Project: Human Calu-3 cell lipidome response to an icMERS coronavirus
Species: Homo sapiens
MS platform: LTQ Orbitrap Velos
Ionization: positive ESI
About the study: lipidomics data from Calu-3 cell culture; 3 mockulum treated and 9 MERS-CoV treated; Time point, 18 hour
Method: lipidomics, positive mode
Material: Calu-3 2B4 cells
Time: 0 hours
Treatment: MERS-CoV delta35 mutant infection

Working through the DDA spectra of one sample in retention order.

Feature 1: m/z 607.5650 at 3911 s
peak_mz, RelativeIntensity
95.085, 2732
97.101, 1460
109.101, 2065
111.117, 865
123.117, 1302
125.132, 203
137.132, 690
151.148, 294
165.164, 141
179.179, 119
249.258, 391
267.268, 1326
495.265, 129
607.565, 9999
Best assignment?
The ion is C39H75O4+. Class: Glycerolipids.
Peak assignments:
  95.085: C7H11+
  97.101: C7H13+
  109.101: C8H13+
  111.117: C8H15+
  123.117: C9H15+
  125.132: C9H17+
  137.132: C10H17+
  151.148: C11H19+
  165.164: C12H21+
  179.179: C13H23+
  249.258: C18H33+
  267.268: C18H35O+
  607.565: precursor

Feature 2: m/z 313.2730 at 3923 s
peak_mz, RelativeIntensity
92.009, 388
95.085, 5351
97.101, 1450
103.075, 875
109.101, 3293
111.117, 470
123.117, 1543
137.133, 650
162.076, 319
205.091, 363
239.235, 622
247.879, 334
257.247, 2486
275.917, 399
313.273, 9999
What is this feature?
The ion is C19H37O3+. Class: Glycerolipids.
Peak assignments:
  95.085: C7H11+
  97.101: C7H13+
  103.075: C5H11O2+
  109.101: C8H13+
  111.117: C8H15+
  123.117: C9H15+ (loss of C10H22O3)
  137.133: C10H17+ (loss of C9H20O3)
  257.247: C16H33O2+ (loss of C3H4O)
  313.273: precursor

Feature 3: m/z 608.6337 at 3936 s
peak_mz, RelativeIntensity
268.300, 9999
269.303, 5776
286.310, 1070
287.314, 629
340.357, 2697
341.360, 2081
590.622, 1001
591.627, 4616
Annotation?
C40H82NO2+; most likely C40H81NO2 as [M+H]+. No structure assigned.
Peak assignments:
  268.300: C18H38N+
  286.310: C18H40NO+
  340.357: C22H46NO+
  590.622: C40H80NO+ (loss of H2O)
Candidates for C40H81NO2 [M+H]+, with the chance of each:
  N-[(2S,3R)-3-hydroxyoctadecan-2-yl]docosanamide, CCCCCCCCCCCCCCCCCCCCCC(=O)NC(C)C(O)CCCCCCCCCCCCCCC, p=0.22
  CCCCCCCCCCCCCCCCCCCCCC(=O)NC(CO)CCCCCCCCCCCCCCCC (in silico), p=0.03
  other, p=0.75

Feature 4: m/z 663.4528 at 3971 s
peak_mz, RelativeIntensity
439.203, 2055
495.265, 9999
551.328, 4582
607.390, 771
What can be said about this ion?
C42H63O4P, seen as [M+H]+. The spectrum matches Tris(2,4-di-tert-butylphenyl)phosphate, CC(C)(C)c1ccc(OP(=O)(Oc2ccc(C(C)(C)C)cc2C(C)(C)C)Oc2ccc(C(C)(C)C)cc2C(C)(C)C)c(C(C)(C)C)c1 (MSI level 2).
Peak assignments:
  439.203: C26H32O4P+
  495.265: C30H40O4P+ (loss of C12H24)
  551.328: C34H48O4P+ (loss of C8H16)
  607.390: C38H56O4P+ (loss of C4H8)

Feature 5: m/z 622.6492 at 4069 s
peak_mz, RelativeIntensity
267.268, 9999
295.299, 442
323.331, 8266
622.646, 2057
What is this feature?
Best ion formula, uncertain: C41H84NO2+.
Peak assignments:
  267.268: C18H35O+
  295.299: C20H39O+
  323.331: C22H43O+
  622.646: precursor

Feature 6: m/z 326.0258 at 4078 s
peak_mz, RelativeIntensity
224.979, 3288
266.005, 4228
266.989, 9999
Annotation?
Level 4: C12H11N3O4S2 | [M+H]+.
Peak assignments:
  224.979: C8H5N2O2S2+ (loss of C4H7NO2)
  266.005: C10H8N3O2S2+ (loss of C2H4O2)
  266.989: C10H7N2O3S2+ (loss of C2H5NO)

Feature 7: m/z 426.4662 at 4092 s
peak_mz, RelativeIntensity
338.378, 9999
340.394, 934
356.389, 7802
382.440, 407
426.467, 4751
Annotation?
The ion is C28H60NO+.
Peak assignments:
  338.378: C23H48N+ (loss of C5H12O)
  340.394: C23H50N+ (loss of C5H10O)
  356.389: C23H50NO+ (loss of C5H10)
  382.440: C26H56N+ (loss of C2H4O)
  426.467: precursor

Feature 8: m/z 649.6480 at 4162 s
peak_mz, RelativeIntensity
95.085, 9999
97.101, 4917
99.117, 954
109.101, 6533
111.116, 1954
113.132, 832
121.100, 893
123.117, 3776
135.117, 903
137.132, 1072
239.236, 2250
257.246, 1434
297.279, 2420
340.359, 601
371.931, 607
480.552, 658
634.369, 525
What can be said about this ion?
Best ion formula, uncertain: C43H85O3+. Another ion of the same compound would help confirm this.
Peak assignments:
  95.085: C7H11+
  97.101: C7H13+
  99.117: C7H15+
  109.101: C8H13+
  111.116: C8H15+
  113.132: C8H17+
  123.117: C9H15+
  135.117: C10H15+
  137.132: C10H17+
  239.236: C16H31O+
  297.279: C19H37O2+

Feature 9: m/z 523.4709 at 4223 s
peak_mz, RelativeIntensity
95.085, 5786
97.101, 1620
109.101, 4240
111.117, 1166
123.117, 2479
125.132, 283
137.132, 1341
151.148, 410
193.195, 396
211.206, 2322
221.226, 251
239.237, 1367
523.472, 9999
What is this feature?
The ion is C33H63O4+.
Peak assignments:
  95.085: C7H11+
  97.101: C7H13+
  109.101: C8H13+
  111.117: C8H15+
  123.117: C9H15+
  125.132: C9H17+
  137.132: C10H17+
  151.148: C11H19+
  193.195: C14H25+
  211.206: C14H27O+
  221.226: C16H29+
  239.237: C16H31O+
  523.472: precursor

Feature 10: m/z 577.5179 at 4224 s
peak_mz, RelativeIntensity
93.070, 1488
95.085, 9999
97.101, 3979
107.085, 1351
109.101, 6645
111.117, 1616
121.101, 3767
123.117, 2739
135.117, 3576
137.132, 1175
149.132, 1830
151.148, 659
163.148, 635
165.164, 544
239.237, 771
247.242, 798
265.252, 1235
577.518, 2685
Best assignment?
The ion is C37H69O4+. Class: Glycerolipids.
Peak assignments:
  93.070: C7H9+
  95.085: C7H11+
  97.101: C7H13+
  107.085: C8H11+
  109.101: C8H13+
  111.117: C8H15+
  121.101: C9H13+
  123.117: C9H15+
  135.117: C10H15+
  137.132: C10H17+
  149.132: C11H17+
  151.148: C11H19+
  163.148: C12H19+
  165.164: C12H21+
  239.237: C16H31O+
  247.242: C18H31+
  265.252: C18H33O+
  577.518: precursor

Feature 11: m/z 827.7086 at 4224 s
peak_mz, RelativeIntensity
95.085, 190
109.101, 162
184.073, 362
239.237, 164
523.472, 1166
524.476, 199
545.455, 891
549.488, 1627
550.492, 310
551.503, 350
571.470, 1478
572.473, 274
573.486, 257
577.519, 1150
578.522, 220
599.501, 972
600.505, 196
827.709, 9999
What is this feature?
C51H96NaO6+; most likely C51H96O6 as [M+Na]+. No structure assigned. Class: Glycerolipids.
Peak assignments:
  95.085: C7H11+
  109.101: C8H13+
  184.073: C9H12O4+•
  239.237: C16H31O+
  523.472: C33H63O4+
  549.488: C35H65O4+
  551.503: C35H67O4+
  571.470: C35H64NaO4+
  577.519: C37H69O4+
  599.501: C37H68NaO4+
  827.709: precursor

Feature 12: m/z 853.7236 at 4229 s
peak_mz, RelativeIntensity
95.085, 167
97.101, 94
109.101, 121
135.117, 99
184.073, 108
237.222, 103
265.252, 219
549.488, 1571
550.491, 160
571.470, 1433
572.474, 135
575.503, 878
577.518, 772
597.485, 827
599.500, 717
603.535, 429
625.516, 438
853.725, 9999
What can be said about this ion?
Best ion formula, uncertain: C53H98NaO6+.
Peak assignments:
  95.085: C7H11+
  97.101: C7H13+
  109.101: C8H13+
  135.117: C10H15+
  237.222: C16H29O+
  265.252: C18H33O+
  549.488: C35H65O4+
  575.503: C37H67O4+
  577.518: C37H69O4+
  597.485: C37H66NaO4+
  603.535: C39H71O4+
  625.516: C39H70NaO4+
  853.725: precursor

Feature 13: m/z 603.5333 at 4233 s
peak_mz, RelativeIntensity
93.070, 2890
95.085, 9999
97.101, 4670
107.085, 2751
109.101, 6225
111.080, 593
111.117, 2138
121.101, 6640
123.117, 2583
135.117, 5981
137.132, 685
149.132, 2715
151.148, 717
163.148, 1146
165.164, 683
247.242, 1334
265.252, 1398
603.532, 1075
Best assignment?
The ion is C39H71O4+. Class: Glycerolipids.
Peak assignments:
  93.070: C7H9+
  95.085: C7H11+
  97.101: C7H13+
  107.085: C8H11+
  109.101: C8H13+
  111.080: C7H11O+
  111.117: C8H15+
  121.101: C9H13+
  123.117: C9H15+
  135.117: C10H15+
  137.132: C10H17+
  149.132: C11H17+
  151.148: C11H19+
  163.148: C12H19+
  165.164: C12H21+
  247.242: C18H31+
  265.252: C18H33O+
  603.532: precursor

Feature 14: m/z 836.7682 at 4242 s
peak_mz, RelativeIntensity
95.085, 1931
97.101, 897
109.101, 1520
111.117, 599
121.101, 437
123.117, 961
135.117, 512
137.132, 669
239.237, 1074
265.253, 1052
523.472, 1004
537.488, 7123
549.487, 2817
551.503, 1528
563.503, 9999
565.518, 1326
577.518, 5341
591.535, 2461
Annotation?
Lipid: TG 49:1 (C52H98O6, [M+NH4]+).
Peak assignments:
  95.085: C7H11+
  97.101: C7H13+
  109.101: C8H13+
  111.117: C8H15+
  121.101: C9H13+
  123.117: C9H15+
  135.117: C10H15+
  137.132: C10H17+
  239.237: C16H31O+
  265.253: C18H33O+
  523.472: C33H63O4+
  537.488: C34H65O4+
  549.487: C35H65O4+
  551.503: C35H67O4+
  563.503: C36H67O4+
  565.518: C36H69O4+
  577.518: C37H69O4+
  591.535: C38H71O4+

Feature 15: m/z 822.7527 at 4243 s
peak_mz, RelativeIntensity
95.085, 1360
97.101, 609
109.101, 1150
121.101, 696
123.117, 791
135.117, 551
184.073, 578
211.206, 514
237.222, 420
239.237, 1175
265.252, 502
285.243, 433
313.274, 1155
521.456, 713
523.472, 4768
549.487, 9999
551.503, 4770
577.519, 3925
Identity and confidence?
Level 3: TG 48:1 | C51H96O6 | [M+NH4]+.
Peak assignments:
  95.085: C7H11+
  97.101: C7H13+
  109.101: C8H13+
  121.101: C9H13+
  123.117: C9H15+
  135.117: C10H15+
  211.206: C14H27O+
  237.222: C16H29O+
  239.237: C16H31O+
  265.252: C18H33O+
  285.243: C17H33O3+
  313.274: C19H37O3+
  521.456: C33H61O4+
  523.472: C33H63O4+
  549.487: C35H65O4+
  551.503: C35H67O4+
  577.519: C37H69O4+

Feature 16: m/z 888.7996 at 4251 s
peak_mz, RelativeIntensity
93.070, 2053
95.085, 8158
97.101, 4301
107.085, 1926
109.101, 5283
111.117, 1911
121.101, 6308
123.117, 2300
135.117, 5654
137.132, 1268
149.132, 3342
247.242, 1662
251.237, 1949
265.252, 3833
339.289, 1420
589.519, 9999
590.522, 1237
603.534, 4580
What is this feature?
Lipid: TG 53:3 (C56H102O6, [M+NH4]+).
Peak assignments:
  93.070: C7H9+
  95.085: C7H11+
  97.101: C7H13+
  107.085: C8H11+
  109.101: C8H13+
  111.117: C8H15+
  121.101: C9H13+
  123.117: C9H15+
  135.117: C10H15+
  137.132: C10H17+
  149.132: C11H17+
  247.242: C18H31+
  251.237: C17H31O+
  265.252: C18H33O+
  339.289: C21H39O3+
  589.519: C38H69O4+
  603.534: C39H71O4+

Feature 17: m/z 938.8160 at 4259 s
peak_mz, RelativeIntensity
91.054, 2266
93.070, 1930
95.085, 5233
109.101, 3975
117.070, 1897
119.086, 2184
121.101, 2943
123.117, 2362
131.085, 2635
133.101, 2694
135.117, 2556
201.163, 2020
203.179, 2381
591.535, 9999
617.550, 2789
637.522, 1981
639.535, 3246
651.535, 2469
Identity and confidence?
Lipid: TG 57:6 (C60H104O6, [M+NH4]+).
Peak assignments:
  91.054: C7H7+
  93.070: C7H9+
  95.085: C7H11+
  109.101: C8H13+
  117.070: C9H9+
  119.086: C9H11+
  121.101: C9H13+
  123.117: C9H15+
  131.085: C10H11+
  133.101: C10H13+
  135.117: C10H15+
  201.163: C15H21+
  203.179: C15H23+
  591.535: C38H71O4+
  617.550: C40H73O4+
  639.535: C42H71O4+
  651.535: C43H71O4+

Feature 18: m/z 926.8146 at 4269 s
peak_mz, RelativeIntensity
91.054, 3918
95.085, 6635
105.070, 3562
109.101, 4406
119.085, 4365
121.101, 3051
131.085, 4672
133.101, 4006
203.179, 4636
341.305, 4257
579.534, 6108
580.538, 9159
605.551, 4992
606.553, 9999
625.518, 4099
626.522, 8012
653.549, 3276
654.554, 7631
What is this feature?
triacylglycerol; TG 56:5; C59H104O6; [M+NH4]+.
Peak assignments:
  91.054: C7H7+
  95.085: C7H11+
  105.070: C8H9+
  109.101: C8H13+
  119.085: C9H11+
  121.101: C9H13+
  131.085: C10H11+
  133.101: C10H13+
  203.179: C15H23+
  341.305: C21H41O3+
  579.534: C37H71O4+
  605.551: C39H73O4+
  625.518: C41H69O4+
  653.549: C43H73O4+

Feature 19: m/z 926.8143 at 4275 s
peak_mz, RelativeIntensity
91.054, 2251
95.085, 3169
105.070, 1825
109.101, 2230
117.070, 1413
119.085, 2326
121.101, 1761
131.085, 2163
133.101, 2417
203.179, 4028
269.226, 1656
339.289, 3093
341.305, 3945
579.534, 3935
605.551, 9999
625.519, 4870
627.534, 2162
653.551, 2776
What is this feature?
triacylglycerol; TG 56:5; C59H104O6; [M+NH4]+.
Peak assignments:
  91.054: C7H7+
  95.085: C7H11+
  105.070: C8H9+
  109.101: C8H13+
  117.070: C9H9+
  119.085: C9H11+
  121.101: C9H13+
  131.085: C10H11+
  133.101: C10H13+
  203.179: C15H23+
  269.226: C20H29+
  339.289: C21H39O3+
  341.305: C21H41O3+
  579.534: C37H71O4+
  605.551: C39H73O4+
  625.519: C41H69O4+
  627.534: C41H71O4+
  653.551: C43H73O4+

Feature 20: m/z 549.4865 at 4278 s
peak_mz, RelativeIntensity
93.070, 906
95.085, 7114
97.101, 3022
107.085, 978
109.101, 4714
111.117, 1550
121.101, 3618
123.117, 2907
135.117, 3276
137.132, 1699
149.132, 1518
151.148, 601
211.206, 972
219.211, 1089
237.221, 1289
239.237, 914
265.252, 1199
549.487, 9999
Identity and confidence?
The ion is C35H65O4+. Class: Glycerolipids.
Peak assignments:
  93.070: C7H9+
  95.085: C7H11+
  97.101: C7H13+
  107.085: C8H11+
  109.101: C8H13+
  111.117: C8H15+
  121.101: C9H13+
  123.117: C9H15+
  135.117: C10H15+
  137.132: C10H17+
  149.132: C11H17+
  151.148: C11H19+
  211.206: C14H27O+
  219.211: C16H27+
  237.221: C16H29O+
  239.237: C16H31O+
  265.252: C18H33O+
  549.487: precursor

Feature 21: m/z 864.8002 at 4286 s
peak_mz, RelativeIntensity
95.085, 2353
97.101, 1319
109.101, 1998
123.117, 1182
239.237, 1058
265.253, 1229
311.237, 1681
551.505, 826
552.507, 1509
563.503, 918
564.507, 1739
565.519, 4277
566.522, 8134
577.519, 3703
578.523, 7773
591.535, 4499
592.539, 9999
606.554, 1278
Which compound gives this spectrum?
Level 3: TG 51:1 | C54H102O6 | [M+NH4]+.
Peak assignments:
  95.085: C7H11+
  97.101: C7H13+
  109.101: C8H13+
  123.117: C9H15+
  239.237: C16H31O+
  265.253: C18H33O+
  311.237: C22H31O+
  563.503: C36H67O4+
  565.519: C36H69O4+
  577.519: C37H69O4+
  591.535: C38H71O4+

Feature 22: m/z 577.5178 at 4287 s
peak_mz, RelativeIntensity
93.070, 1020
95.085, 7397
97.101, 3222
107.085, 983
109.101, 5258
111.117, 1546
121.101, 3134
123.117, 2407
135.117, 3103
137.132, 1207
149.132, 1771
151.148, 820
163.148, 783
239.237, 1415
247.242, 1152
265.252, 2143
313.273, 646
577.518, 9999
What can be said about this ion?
The ion is C37H69O4+. Class: Glycerolipids.
Peak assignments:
  93.070: C7H9+
  95.085: C7H11+
  97.101: C7H13+
  107.085: C8H11+
  109.101: C8H13+
  111.117: C8H15+
  121.101: C9H13+
  123.117: C9H15+
  135.117: C10H15+
  137.132: C10H17+
  149.132: C11H17+
  151.148: C11H19+
  163.148: C12H19+
  239.237: C16H31O+
  247.242: C18H31+
  265.252: C18H33O+
  313.273: C19H37O3+
  577.518: precursor

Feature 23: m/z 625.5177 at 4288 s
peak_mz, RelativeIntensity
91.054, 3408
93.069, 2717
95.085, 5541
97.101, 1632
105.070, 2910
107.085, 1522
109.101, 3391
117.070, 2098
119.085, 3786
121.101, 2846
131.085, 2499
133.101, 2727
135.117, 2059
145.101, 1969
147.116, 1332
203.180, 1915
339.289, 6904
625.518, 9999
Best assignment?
C41H69O4+; most likely C41H70O5 as [M+H-H2O]+. No structure assigned. Class: Glycerolipids.
Peak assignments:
  91.054: C7H7+
  93.069: C7H9+
  95.085: C7H11+
  97.101: C7H13+
  105.070: C8H9+
  107.085: C8H11+
  109.101: C8H13+
  117.070: C9H9+
  119.085: C9H11+
  121.101: C9H13+
  131.085: C10H11+
  133.101: C10H13+
  135.117: C10H15+
  145.101: C11H13+
  147.116: C11H15+
  203.180: C15H23+
  339.289: C21H39O3+
  625.518: precursor

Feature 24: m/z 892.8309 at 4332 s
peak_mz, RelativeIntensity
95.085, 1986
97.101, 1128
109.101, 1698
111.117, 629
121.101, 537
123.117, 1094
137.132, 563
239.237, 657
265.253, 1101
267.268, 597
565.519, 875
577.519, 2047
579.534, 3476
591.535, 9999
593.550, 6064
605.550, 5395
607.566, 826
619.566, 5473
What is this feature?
triacylglycerol; TG 53:1; C56H106O6; [M+NH4]+.
Peak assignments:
  95.085: C7H11+
  97.101: C7H13+
  109.101: C8H13+
  111.117: C8H15+
  121.101: C9H13+
  123.117: C9H15+
  137.132: C10H17+
  239.237: C16H31O+
  265.253: C18H33O+
  267.268: C18H35O+
  565.519: C36H69O4+
  577.519: C37H69O4+
  579.534: C37H71O4+
  591.535: C38H71O4+
  593.550: C38H73O4+
  605.550: C39H73O4+
  607.566: C39H75O4+
  619.566: C40H75O4+

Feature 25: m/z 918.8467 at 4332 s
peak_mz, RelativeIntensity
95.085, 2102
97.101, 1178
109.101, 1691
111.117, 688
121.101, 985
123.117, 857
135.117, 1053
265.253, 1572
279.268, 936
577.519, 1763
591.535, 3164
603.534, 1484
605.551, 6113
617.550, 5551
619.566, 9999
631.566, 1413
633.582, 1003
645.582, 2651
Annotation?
triacylglycerol; TG 55:2; C58H108O6; [M+NH4]+.
Peak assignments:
  95.085: C7H11+
  97.101: C7H13+
  109.101: C8H13+
  111.117: C8H15+
  121.101: C9H13+
  123.117: C9H15+
  135.117: C10H15+
  265.253: C18H33O+
  279.268: C19H35O+
  577.519: C37H69O4+
  591.535: C38H71O4+
  603.534: C39H71O4+
  605.551: C39H73O4+
  617.550: C40H73O4+
  619.566: C40H75O4+
  631.566: C41H75O4+
  633.582: C41H77O4+
  645.582: C42H77O4+

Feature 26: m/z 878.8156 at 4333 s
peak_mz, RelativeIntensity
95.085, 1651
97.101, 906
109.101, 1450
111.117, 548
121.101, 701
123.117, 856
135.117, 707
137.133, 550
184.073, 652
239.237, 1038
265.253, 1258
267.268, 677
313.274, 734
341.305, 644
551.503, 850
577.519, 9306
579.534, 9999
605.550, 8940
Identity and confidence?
Level 3: TG 52:1 | C55H104O6 | [M+NH4]+.
Peak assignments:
  95.085: C7H11+
  97.101: C7H13+
  109.101: C8H13+
  111.117: C8H15+
  121.101: C9H13+
  123.117: C9H15+
  135.117: C10H15+
  137.133: C10H17+
  239.237: C16H31O+
  265.253: C18H33O+
  267.268: C18H35O+
  313.274: C19H37O3+
  341.305: C21H41O3+
  551.503: C35H67O4+
  577.519: C37H69O4+
  579.534: C37H71O4+
  605.550: C39H73O4+

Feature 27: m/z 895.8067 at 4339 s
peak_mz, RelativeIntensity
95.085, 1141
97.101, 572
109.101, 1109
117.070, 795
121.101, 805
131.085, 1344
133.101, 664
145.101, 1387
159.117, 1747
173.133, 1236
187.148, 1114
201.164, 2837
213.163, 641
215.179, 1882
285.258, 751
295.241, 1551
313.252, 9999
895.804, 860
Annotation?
C59H107O5+; most likely C59H106O5 as [M+H]+. No structure assigned. Class: Glycerolipids.
Peak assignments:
  95.085: C7H11+
  97.101: C7H13+
  109.101: C8H13+
  117.070: C9H9+
  121.101: C9H13+
  131.085: C10H11+
  133.101: C10H13+
  145.101: C11H13+
  159.117: C12H15+
  173.133: C13H17+
  187.148: C14H19+
  201.164: C15H21+
  213.163: C16H21+
  215.179: C16H23+
  285.258: C21H33+
  295.241: C22H31+
  313.252: C22H33O+
  895.804: precursor

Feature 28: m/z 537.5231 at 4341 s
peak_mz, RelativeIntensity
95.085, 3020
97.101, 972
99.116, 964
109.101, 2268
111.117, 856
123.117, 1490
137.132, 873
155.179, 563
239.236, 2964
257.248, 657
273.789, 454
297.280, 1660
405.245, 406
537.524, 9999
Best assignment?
Ion C35H69O3+; neutral C35H68O3, RDBE 2; structure open.
Peak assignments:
  95.085: C7H11+
  97.101: C7H13+
  99.116: C7H15+
  109.101: C8H13+
  111.117: C8H15+
  123.117: C9H15+
  137.132: C10H17+
  155.179: C11H23+
  239.236: C16H31O+
  257.248: C16H33O2+
  297.280: C19H37O2+
  537.524: precursor

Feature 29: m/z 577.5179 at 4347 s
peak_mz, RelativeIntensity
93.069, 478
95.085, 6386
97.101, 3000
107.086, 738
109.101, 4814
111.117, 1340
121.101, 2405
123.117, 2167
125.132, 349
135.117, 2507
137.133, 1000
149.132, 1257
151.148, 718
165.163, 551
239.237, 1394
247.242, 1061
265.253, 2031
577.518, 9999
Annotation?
The ion is C37H69O4+. Class: Glycerolipids.
Peak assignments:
  93.069: C7H9+
  95.085: C7H11+
  97.101: C7H13+
  107.086: C8H11+
  109.101: C8H13+
  111.117: C8H15+
  121.101: C9H13+
  123.117: C9H15+
  125.132: C9H17+
  135.117: C10H15+
  137.133: C10H17+
  149.132: C11H17+
  151.148: C11H19+
  165.163: C12H21+
  239.237: C16H31O+
  247.242: C18H31+
  265.253: C18H33O+
  577.518: precursor
